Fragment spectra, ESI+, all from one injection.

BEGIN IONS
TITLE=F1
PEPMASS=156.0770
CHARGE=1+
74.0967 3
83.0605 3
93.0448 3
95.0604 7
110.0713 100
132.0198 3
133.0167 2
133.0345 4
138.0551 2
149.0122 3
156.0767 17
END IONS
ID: The ion is C6H10N3O2+. Possibly formed in the source. Estimated probability 0.97. tR 0.3 min.
Peaks: 95.0604 = C5H7N2+ (CH3NO2 lost) | 110.0713 = C5H8N3+ (CH2O2 lost) | 156.0767 = C6H10N3O2+ precursor

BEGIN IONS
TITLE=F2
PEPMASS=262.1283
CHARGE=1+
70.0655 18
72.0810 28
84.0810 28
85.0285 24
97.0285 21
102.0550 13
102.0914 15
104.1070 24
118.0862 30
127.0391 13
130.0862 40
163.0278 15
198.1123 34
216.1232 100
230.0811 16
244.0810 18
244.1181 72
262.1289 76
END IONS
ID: The ion is C11H20NO6+. Likely class: Carboxylic acids and derivatives. Estimated probability 0.99. tR 0.4 min.
Peaks: 70.0655 = C4H8N+ (C7H12O6 lost) | 72.0810 = C4H10N+ (C7H10O6 lost) | 84.0810 = C5H10N+ (C6H10O6 lost) | 85.0285 = C4H5O2+ (C7H15NO4 lost) | 97.0285 = C5H5O2+ (C6H15NO4 lost) | 102.0550 = C4H8NO2+ (C7H12O4 lost) | 102.0914 = C5H12NO+ (C6H8O5 lost) | 104.1070 = C5H14NO+ (C6H6O5 lost) | 118.0862 = C5H12NO2+ (C6H8O4 lost) | 127.0391 = C6H7O3+ (C5H13NO3 lost) | 130.0862 = C6H12NO2+ (C5H8O4 lost) | 198.1123 = C10H16NO3+ (CH2O2 + H2O lost) | 216.1232 = C10H18NO4+ (CH2O2 lost) | 244.1181 = C11H18NO5+ (H2O lost) | 262.1289 = C11H20NO6+ precursor
Candidates for C11H21NO7 [M+H-H2O]+, with the chance of each: 7% N-(1-Deoxy-1-fructosyl)valine, CC(C)C(NCC1(O)OC(CO)C(O)C1O)C(=O)O | 4% CC(C)C(NCC(=O)C(O)C(O)C(O)CO)C(=O)O | 89% something else

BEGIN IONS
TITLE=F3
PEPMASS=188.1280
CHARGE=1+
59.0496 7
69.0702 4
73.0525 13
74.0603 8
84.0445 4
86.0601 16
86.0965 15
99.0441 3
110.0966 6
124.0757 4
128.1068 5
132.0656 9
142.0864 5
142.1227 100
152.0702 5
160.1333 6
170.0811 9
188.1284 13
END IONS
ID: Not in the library, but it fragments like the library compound (CCC(=O)NC(C(=O)O)C(C)C) offset by +14.0157 = +CH2. Formula C9H17NO3, [M+H]+. The link is tentative. tR 0.4 min.
Peaks: 69.0702 = C5H9+ (C4H9NO3 lost) | 74.0603 = C3H8NO+ (C6H10O2 lost) | 84.0445 = C4H6NO+ (C5H12O2 lost) | 86.0601 = C4H8NO+ (C5H10O2 lost) | 86.0965 = C5H12N+ (C4H6O3 lost) | 99.0441 = C5H7O2+ (C4H11NO lost) | 124.0757 = C7H10NO+ (C2H8O2 lost) | 128.1068 = C7H14NO+ (C2H4O2 lost) | 132.0656 = C5H10NO3+ (C4H8 lost) | 142.0864 = C7H12NO2+ (C2H6O lost) | 142.1227 = C8H16NO+ (CH2O2 lost) | 160.1333 = C8H18NO2+ (CO lost) | 188.1284 = C9H18NO3+ precursor

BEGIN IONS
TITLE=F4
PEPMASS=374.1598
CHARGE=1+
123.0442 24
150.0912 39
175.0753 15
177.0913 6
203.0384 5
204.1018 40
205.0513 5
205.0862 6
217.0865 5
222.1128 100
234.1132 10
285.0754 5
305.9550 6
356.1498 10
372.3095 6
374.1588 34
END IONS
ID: C20H24NO6+; most likely C20H23NO6 as [M+H]+. No structure assigned. Likely class: Flavonoids. Estimated probability 0.97. tR 2.3 min.
Peaks: 123.0442 = C7H7O2+ | 150.0912 = C9H12NO+ | 175.0753 = C11H11O2+ (C9H13NO4 lost) | 177.0913 = C11H13O2+ (C9H11NO4 lost) | 204.1018 = C12H14NO2+ (C8H10O4 lost) | 205.0862 = C12H13O3+ (C8H11NO3 lost) | 217.0865 = C13H13O3+ (C7H11NO3 lost) | 222.1128 = C12H16NO3+ (C8H8O3 lost) | 234.1132 = C13H16NO3+ (C7H8O3 lost) | 285.0754 = C16H13O5+ (C4H11NO lost) | 356.1498 = C20H22NO5+ (H2O lost) | 374.1588 = C20H24NO6+ precursor
Candidates for C20H23NO6 [M+H]+, with the chance of each: 8% Oc1ccc(C2Oc3cc(O)c(C4CCCCN4)c(O)c3CC2O)cc1O (in silico) | 4% Oc1ccc(C2Oc3c(c(O)cc(O)c3C3CCCCN3)CC2O)cc1O (in silico) | 88% something else

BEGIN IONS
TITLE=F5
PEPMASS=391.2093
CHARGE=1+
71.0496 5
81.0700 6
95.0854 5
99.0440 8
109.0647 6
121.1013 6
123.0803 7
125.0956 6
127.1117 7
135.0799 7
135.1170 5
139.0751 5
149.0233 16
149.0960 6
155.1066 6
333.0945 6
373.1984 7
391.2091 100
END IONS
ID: C20H32NaO6+; most likely C20H32O6 as [M+Na]+. No structure assigned. Estimated probability 0.95. tR 3.8 min.
Peaks: 71.0496 = C4H7O+ | 81.0700 = C6H9+ | 95.0854 = C7H11+ | 99.0440 = C5H7O2+ | 109.0647 = C7H9O+ | 121.1013 = C9H13+ | 123.0803 = C8H11O+ | 125.0956 = C8H13O+ | 127.1117 = C8H15O+ | 135.0799 = C9H11O+ | 135.1170 = C10H15+ | 139.0751 = C8H11O2+ | 149.0233 = C8H5O3+ | 149.0960 = C10H13O+ | 155.1066 = C9H15O2+ | 373.1984 = C20H30NaO5+ (H2O lost) | 391.2091 = C20H32NaO6+ precursor
Candidates for C20H32O6 [M+Na]+, with the chance of each: 6% C=CC1(C)CCC2C(C)(CCC3C2(C)C(=O)C(O)(O)C(O)(O)C3(C)C)O1 | 5% Desacetylcolforsin, C=CC1(C)CC(=O)C2(O)C(C)(O1)C(O)C(O)C1C(C)(C)CCC(O)C12C | 89% something else

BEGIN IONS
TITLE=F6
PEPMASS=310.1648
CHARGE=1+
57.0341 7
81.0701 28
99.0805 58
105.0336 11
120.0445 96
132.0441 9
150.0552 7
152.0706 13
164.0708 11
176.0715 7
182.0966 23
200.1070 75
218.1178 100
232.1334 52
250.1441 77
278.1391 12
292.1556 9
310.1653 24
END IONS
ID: The ion is C16H24NO5+. Likely class: Benzene and substituted derivatives. Estimated probability 1.00. tR 4.6 min.
Peaks: 57.0341 = C3H5O+ | 81.0701 = C6H9+ | 99.0805 = C6H11O+ | 105.0336 = C7H5O+ | 120.0445 = C7H6NO+ (C9H18O4 lost) | 132.0441 = C8H6NO+ (C8H18O4 lost) | 150.0552 = C8H8NO2+ (C8H16O3 lost) | 152.0706 = C8H10NO2+ (C8H14O3 lost) | 164.0708 = C9H10NO2+ (C7H14O3 lost) | 176.0715 = C10H10NO2+ (C6H14O3 lost) | 182.0966 = C13H12N+ (C3H12O5 lost) | 200.1070 = C13H14NO+ (C3H10O4 lost) | 218.1178 = C13H16NO2+ (C3H8O3 lost) | 232.1334 = C14H18NO2+ (C2H6O3 lost) | 250.1441 = C14H20NO3+ (C2H4O2 lost) | 278.1391 = C15H20NO4+ (CH4O lost) | 310.1653 = C16H24NO5+ precursor

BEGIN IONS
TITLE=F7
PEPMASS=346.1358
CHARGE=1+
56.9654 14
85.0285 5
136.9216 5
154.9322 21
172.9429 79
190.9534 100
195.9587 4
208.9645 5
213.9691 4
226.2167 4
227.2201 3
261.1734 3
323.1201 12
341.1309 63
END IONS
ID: Not annotated. tR 4.7 min.

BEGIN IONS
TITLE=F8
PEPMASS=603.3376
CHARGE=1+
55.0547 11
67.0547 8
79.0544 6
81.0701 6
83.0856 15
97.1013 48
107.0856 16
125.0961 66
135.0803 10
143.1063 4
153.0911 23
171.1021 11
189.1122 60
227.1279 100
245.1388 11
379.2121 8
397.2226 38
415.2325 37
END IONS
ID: The ion is C30H51O12+. Estimated probability 0.97. tR 4.7 min.
Peaks: 55.0547 = C4H7+ | 67.0547 = C5H7+ | 79.0544 = C6H7+ | 81.0701 = C6H9+ | 83.0856 = C6H11+ | 97.1013 = C7H13+ | 107.0856 = C8H11+ | 125.0961 = C8H13O+ | 135.0803 = C9H11O+ | 153.0911 = C9H13O2+ | 171.1021 = C9H15O3+ | 189.1122 = C9H17O4+ | 227.1279 = C12H19O4+ | 245.1388 = C12H21O5+ | 379.2121 = C21H31O6+ | 397.2226 = C21H33O7+ | 415.2325 = C21H35O8+ (C9H16O4 lost)

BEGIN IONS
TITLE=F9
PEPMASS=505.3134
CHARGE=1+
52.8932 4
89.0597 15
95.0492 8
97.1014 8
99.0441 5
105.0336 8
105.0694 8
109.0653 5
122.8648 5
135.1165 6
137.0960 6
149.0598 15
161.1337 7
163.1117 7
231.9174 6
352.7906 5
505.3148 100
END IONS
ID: The ion is C27H46NaO7+. This ion alone may not settle the call. Estimated probability 0.96. tR 5.1 min.
Peaks: 95.0492 = C6H7O+ | 97.1014 = C7H13+ | 99.0441 = C5H7O2+ | 105.0336 = C7H5O+ | 105.0694 = C8H9+ | 109.0653 = C7H9O+ | 135.1165 = C10H15+ | 137.0960 = C9H13O+ | 149.0598 = C9H9O2+ | 163.1117 = C11H15O+ | 505.3148 = C27H46NaO7+ precursor

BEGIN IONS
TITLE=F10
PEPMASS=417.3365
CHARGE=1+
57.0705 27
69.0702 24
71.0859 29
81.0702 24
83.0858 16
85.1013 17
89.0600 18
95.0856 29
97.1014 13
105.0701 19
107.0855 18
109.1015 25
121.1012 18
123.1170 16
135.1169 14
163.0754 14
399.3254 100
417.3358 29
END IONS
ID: Level 3: related to the [M+H-H2O]+ ion of cholestan-6-oxo-3,5-diol (LMST01010126), CC(C)CCCC(C)C1CCC2C3CC(=O)C4(O)CC(O)CCC4(C)C3CCC12C, with +O (+15.9949 Da). Ion formula C27H45O3+. Treat the relationship as a lead only. tR 6.0 min.
Peaks: 57.0705 = C4H9+ | 69.0702 = C5H9+ | 71.0859 = C5H11+ | 81.0702 = C6H9+ | 83.0858 = C6H11+ | 95.0856 = C7H11+ | 97.1014 = C7H13+ | 105.0701 = C8H9+ | 107.0855 = C8H11+ | 109.1015 = C8H13+ | 121.1012 = C9H13+ | 123.1170 = C9H15+ | 135.1169 = C10H15+ | 399.3254 = C27H43O2+ (H2O lost) | 417.3358 = C27H45O3+ precursor

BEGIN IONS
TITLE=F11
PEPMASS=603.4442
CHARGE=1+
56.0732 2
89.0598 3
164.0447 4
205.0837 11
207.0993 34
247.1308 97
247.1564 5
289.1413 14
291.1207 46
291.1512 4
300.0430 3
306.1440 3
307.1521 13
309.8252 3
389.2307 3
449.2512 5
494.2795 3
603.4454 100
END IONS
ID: C31H64NaO9+; most likely C31H64O9 as [M+Na]+. No structure assigned. Likely class: Organooxygen compounds. This ion alone may not settle the call. Estimated probability 0.91. tR 6.7 min.

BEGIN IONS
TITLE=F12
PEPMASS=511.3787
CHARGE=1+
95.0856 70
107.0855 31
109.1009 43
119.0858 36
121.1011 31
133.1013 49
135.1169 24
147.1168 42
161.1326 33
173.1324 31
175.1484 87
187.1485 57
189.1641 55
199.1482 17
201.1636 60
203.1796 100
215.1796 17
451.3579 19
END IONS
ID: The ion is C33H51O4+. Likely class: Prenol lipids. Estimated probability 1.00. tR 7.0 min.
Peaks: 95.0856 = C7H11+ | 107.0855 = C8H11+ | 109.1009 = C8H13+ | 119.0858 = C9H11+ | 121.1011 = C9H13+ | 133.1013 = C10H13+ | 135.1169 = C10H15+ | 147.1168 = C11H15+ | 161.1326 = C12H17+ | 173.1324 = C13H17+ | 175.1484 = C13H19+ | 187.1485 = C14H19+ | 189.1641 = C14H21+ | 199.1482 = C15H19+ | 201.1636 = C15H21+ | 203.1796 = C15H23+ | 215.1796 = C16H23+ | 451.3579 = C31H47O2+ (C2H4O2 lost)

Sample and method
Organism: Homo sapiens
Acquired on: Q Exactive
Time: day 34
Method: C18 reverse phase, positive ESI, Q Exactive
Material: skin swab
Treatment: bacteriophage therapy with antibiotics
Extract: ethanol-water (1:1)
Clinical group: Staphylococcus aureus device infection
Dataset: Bacteriophage
Keywords: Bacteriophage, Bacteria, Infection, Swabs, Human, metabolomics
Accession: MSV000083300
